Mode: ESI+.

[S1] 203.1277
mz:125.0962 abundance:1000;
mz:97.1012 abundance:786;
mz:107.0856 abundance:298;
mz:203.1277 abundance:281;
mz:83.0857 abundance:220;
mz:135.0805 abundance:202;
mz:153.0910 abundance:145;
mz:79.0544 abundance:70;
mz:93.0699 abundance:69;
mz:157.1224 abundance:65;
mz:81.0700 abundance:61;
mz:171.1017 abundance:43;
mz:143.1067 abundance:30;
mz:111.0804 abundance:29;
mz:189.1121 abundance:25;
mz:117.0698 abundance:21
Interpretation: The ion is C10H19O4+. May be an in-source fragment. Estimated probability 1.00. Observed at 556 s.
Annotated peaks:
203.1277 = C10H19O4+ precursor
171.1017 = C9H15O3+
157.1224 = C9H17O2+
153.0910 = C9H13O2+
135.0805 = C9H11O+
125.0962 = C8H13O+
107.0856 = C8H11+
97.1012 = C7H13+
93.0699 = C7H9+
83.0857 = C6H11+
81.0700 = C6H9+
79.0544 = C6H7+

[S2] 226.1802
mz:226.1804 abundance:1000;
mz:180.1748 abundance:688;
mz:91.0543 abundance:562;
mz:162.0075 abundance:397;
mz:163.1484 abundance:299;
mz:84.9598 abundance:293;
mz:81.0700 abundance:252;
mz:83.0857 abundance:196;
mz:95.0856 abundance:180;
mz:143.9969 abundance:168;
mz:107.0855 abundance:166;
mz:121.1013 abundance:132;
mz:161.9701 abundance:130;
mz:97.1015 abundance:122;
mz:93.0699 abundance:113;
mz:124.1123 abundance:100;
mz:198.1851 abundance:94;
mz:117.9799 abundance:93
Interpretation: The ion is C13H24NO2+. Estimated probability 1.00. Observed at 548 s.
Chance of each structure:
13-amino-13-oxotridecanoic acid, NC(=O)CCCCCCCCCCCC(=O)O as [M+H-H2O]+ (in silico) 0.07
12-cyanododecanoic acid, N#CCCCCCCCCCCCC(=O)O as [M+H]+ 0.04
not listed 0.89
Annotated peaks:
226.1804 = C13H24NO2+ precursor
198.1851 = C12H24NO+
180.1748 = C12H22N+
163.1484 = C12H19+
124.1123 = C8H14N+
121.1013 = C9H13+
107.0855 = C8H11+
97.1015 = C7H13+
95.0856 = C7H11+
93.0699 = C7H9+
91.0543 = C7H7+
83.0857 = C6H11+
81.0700 = C6H9+

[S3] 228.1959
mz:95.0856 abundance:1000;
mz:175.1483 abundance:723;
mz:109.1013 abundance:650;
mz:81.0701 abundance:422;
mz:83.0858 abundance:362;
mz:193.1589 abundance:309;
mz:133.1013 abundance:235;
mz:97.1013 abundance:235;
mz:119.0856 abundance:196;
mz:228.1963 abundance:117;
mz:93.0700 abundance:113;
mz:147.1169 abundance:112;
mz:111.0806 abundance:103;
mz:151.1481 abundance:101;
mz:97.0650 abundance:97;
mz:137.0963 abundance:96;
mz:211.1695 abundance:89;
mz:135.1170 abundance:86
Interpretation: The ion is C13H26NO2+. Likely class: Fatty Acyls. Estimated probability 1.00. Observed at 494 s.
Annotated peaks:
228.1963 = C13H26NO2+ precursor
211.1695 = C13H23O2+
193.1589 = C13H21O+
175.1483 = C13H19+
151.1481 = C11H19+
147.1169 = C11H15+
135.1170 = C10H15+
133.1013 = C10H13+
119.0856 = C9H11+
111.0806 = C7H11O+
109.1013 = C8H13+
97.1013 = C7H13+
97.0650 = C6H9O+
95.0856 = C7H11+
93.0700 = C7H9+
83.0858 = C6H11+
81.0701 = C6H9+

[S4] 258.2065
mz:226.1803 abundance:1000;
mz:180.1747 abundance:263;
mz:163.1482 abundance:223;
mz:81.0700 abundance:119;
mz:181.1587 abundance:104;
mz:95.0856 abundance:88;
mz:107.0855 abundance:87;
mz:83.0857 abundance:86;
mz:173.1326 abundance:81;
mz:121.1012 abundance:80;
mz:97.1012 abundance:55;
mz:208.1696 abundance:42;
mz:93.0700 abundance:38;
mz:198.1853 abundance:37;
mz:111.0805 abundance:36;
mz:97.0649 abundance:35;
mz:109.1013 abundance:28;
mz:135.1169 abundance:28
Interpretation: The ion is C14H28NO3+. Likely class: Fatty Acyls. Estimated probability 1.00. Observed at 547 s.
Annotated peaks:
226.1803 = C13H24NO2+
208.1696 = C13H22NO+
181.1587 = C12H21O+
180.1747 = C12H22N+
173.1326 = C13H17+
163.1482 = C12H19+
121.1012 = C9H13+
107.0855 = C8H11+
97.1012 = C7H13+
95.0856 = C7H11+
83.0857 = C6H11+
81.0700 = C6H9+

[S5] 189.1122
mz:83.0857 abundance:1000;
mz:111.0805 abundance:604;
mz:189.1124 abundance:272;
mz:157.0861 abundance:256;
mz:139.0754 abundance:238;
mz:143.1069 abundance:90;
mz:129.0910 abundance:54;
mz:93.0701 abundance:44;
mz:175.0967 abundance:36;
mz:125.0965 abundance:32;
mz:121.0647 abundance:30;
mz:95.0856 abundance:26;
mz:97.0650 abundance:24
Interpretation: The ion is C9H17O4+. Estimated probability 1.00. Observed at 493 s.
Annotated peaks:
189.1124 = C9H17O4+ precursor
157.0861 = C8H13O3+
143.1069 = C8H15O2+
139.0754 = C8H11O2+
129.0910 = C7H13O2+
111.0805 = C7H11O+
93.0701 = C7H9+
83.0857 = C6H11+

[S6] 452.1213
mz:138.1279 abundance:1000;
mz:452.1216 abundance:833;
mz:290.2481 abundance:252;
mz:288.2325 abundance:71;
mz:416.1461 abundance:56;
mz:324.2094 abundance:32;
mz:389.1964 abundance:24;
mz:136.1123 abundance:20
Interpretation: Unknown. Observed at 515 s.

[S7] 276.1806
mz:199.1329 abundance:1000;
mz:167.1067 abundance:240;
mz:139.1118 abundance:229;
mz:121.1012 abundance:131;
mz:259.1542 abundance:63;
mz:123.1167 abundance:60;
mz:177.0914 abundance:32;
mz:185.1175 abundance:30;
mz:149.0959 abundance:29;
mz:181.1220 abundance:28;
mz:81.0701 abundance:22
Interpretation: The ion is C13H26NO5+. Estimated probability 1.00. Observed at 554 s.
Annotated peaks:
259.1542 = C13H23O5+
199.1329 = C11H19O3+
167.1067 = C10H15O2+
139.1118 = C9H15O+
123.1167 = C9H15+
121.1012 = C9H13+

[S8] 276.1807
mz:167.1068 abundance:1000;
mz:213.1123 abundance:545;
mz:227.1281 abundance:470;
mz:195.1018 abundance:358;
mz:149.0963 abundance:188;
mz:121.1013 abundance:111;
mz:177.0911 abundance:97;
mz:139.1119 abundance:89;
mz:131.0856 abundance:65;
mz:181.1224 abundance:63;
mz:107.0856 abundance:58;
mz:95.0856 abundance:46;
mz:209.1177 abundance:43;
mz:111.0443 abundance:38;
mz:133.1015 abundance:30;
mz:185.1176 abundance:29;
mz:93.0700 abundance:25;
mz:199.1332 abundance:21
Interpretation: The ion is C13H26NO5+. Estimated probability 1.00. Observed at 494 s.
Annotated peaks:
227.1281 = C12H19O4+
213.1123 = C11H17O4+
209.1177 = C12H17O3+
195.1018 = C11H15O3+
181.1224 = C11H17O2+
177.0911 = C11H13O2+
167.1068 = C10H15O2+
149.0963 = C10H13O+
139.1119 = C9H15O+
131.0856 = C10H11+
121.1013 = C9H13+
107.0856 = C8H11+
95.0856 = C7H11+

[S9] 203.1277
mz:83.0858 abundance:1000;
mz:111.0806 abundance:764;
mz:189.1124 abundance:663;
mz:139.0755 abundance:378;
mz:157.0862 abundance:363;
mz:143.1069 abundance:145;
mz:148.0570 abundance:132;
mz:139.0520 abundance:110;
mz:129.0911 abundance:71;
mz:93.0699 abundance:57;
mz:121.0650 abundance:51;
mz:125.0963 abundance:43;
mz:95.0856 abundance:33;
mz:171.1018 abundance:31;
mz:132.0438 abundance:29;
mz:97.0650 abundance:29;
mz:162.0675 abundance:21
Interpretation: C10H19O4+; most likely C10H18O4 as [M+H]+. No structure assigned. Likely class: Fatty Acyls. Estimated probability 0.99. Observed at 493 s.
Chance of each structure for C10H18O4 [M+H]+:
8-ethoxy-8-oxooctanoic acid, CCOC(=O)CCCCCCC(=O)O 0.18
Dimethyl suberate, COC(=O)CCCCCCC(=O)OC 0.13
Sebacic acid, O=C(O)CCCCCCCCC(=O)O 0.09
COC(=O)CCCCCCCC(=O)O 0.08
not listed 0.52
Annotated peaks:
189.1124 = C9H17O4+
157.0862 = C8H13O3+
143.1069 = C8H15O2+
139.0755 = C8H11O2+
129.0911 = C7H13O2+
125.0963 = C8H13O+
121.0650 = C8H9O+
111.0806 = C7H11O+
93.0699 = C7H9+
83.0858 = C6H11+

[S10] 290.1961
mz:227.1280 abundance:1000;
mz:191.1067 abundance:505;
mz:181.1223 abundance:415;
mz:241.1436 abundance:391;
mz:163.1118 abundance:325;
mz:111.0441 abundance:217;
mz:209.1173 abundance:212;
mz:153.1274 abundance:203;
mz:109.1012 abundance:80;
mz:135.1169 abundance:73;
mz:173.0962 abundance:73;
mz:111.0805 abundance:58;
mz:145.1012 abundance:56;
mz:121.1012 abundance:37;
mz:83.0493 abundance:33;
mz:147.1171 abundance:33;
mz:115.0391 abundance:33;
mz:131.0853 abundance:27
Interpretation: Level 3: related to the [M+NH4]+ ion of 4-Oxododecanedioic acid, O=C(O)CCCCCCCC(=O)CCC(=O)O, with +C2H4 (+28.0313 Da). So [M+NH4]+ of C14H24O5. The formula is firmer than the structure. Observed at 549 s.
Annotated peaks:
227.1280 = C12H19O4+
209.1173 = C12H17O3+
191.1067 = C12H15O2+
181.1223 = C11H17O2+
173.0962 = C12H13O+
163.1118 = C11H15O+
153.1274 = C10H17O+
147.1171 = C11H15+
145.1012 = C11H13+
135.1169 = C10H15+
121.1012 = C9H13+
111.0805 = C7H11O+
111.0441 = C6H7O2+
109.1012 = C8H13+
83.0493 = C5H7O+

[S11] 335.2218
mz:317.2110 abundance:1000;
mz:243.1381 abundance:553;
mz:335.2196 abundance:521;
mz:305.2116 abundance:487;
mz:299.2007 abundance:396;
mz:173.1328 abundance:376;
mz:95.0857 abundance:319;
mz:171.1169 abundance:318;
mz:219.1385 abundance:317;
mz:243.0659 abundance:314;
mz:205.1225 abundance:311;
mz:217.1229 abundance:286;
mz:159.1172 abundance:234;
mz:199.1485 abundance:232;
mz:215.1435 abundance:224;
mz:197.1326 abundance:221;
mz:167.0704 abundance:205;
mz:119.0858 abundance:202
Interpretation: No annotation. Observed at 485 s.

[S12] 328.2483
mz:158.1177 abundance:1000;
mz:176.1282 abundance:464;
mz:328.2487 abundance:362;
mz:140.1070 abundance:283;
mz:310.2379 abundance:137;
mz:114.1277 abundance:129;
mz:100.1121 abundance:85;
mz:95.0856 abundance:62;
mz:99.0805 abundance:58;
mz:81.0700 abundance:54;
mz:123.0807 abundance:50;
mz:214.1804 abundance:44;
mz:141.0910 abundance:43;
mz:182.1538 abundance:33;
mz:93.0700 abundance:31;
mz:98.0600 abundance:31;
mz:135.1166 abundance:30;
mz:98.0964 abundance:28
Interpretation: Level 3: C18H33NO4 | [M+H]+ | CC(C)CC1NC(=O)CCCCCCCC(C)OC(=O)CC1O or isomer. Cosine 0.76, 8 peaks. Observed at 535 s.
Annotated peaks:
328.2487 = C18H34NO4+ precursor
310.2379 = C18H32NO3+
176.1282 = C8H18NO3+
158.1177 = C8H16NO2+
140.1070 = C8H14NO+
135.1166 = C10H15+
123.0807 = C8H11O+

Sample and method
Source given for the study: environmental samples
Acquired on: Q Exactive
Preparation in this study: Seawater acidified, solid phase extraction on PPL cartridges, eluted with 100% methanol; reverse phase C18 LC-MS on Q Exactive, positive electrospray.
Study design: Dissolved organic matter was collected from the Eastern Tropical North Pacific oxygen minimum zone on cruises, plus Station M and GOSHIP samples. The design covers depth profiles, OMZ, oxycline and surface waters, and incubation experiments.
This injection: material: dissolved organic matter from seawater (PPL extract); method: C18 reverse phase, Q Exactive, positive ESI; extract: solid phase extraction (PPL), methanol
Project: Lab ETNP 2017 and 2018
Accession: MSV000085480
